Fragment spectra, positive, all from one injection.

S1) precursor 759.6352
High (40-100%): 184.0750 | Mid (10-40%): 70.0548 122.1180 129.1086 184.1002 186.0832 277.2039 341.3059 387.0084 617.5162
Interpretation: [M+H]+ of SM 38:1;O2, C43H87N2O6P (rule-based lipid annotation). Observed at 7.8 min.

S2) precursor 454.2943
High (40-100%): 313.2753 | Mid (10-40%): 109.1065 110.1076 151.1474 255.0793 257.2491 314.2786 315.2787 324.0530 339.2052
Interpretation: Fragments are those of a lysophosphatidylethanolamine. Mass fits LPE 16:0, C21H44NO7P, as [M+H]+. Observed at 6.6 min.
Fragment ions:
  313.2753 C19H37O3+
  257.2491 C16H33O2+
  151.1474 C11H19+

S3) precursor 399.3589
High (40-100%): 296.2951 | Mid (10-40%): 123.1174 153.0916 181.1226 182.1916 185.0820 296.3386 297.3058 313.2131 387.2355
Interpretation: C23H47N2O3+; most likely C23H46N2O3 as [M+H]+. No structure assigned. Class: Carboxylic acids and derivatives. (p = 0.90). Observed at 6.7 min.
Fragment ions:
  296.2951 C19H38NO+
  182.1916 C12H24N+
  181.1226 C11H17O2+
  153.0916 C9H13O2+
  123.1174 C9H15+
Chance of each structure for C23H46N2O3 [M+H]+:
  pendecamaine, CCCCCCCCCCCCCCCC(=O)NCCC[N+](C)(C)CC(=O)[O-], p=0.49
  other, p=0.51

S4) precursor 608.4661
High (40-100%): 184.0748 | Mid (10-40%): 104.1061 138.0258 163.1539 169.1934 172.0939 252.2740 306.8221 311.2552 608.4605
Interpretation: Level 3: LPC 24:0 | C32H66NO7P | [M+H]+. Observed at 8.1 min.
Fragment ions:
  608.4605 C32H67NO7P+ (precursor)
  104.1061 C5H14NO+

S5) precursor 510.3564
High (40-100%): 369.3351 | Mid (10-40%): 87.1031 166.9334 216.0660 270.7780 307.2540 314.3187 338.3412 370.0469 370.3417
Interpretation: lysophosphatidylethanolamine; LPE 20:0; C25H52NO7P; [M+H]+. Branching and the place of the chain on the backbone are not determined. Observed at 8.1 min.
Fragment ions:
  369.3351 C23H45O3+
  338.3412 C22H44NO+

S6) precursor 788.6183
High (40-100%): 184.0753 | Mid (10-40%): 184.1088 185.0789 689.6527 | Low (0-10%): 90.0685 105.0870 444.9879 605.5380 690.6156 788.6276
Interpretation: phosphatidylcholine; PC 36:1; C44H86NO8P; [M+H]+. Observed at 7.5 min.
Fragment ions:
  690.6156 C40H85NO5P+
  184.1088 C6H19NO3P+
  184.0753 C12H10NO+

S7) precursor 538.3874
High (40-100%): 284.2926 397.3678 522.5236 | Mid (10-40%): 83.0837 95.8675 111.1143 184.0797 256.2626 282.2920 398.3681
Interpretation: LPE 22:0, C27H56NO7P, [M+H]+; lysophosphatidylethanolamine by its class-specific fragments. Observed at 8.8 min.
Fragment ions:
  397.3678 C25H49O3+
  284.2926 C18H38NO+
  256.2626 C16H34NO+

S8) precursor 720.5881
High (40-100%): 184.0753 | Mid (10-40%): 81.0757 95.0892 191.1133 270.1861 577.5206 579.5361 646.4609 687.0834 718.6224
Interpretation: [M+H]+ of PC O-32:0, C40H82NO7P (rule-based lipid annotation). Observed at 8.4 min.
Fragment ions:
  579.5361 C37H71O4+
  577.5206 C37H69O4+
  270.1861 C18H24NO+
  184.0753 C12H10NO+

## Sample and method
Mass spectrometer: maXis
Run details: run type: blank
Project: CF Strains ASM Media
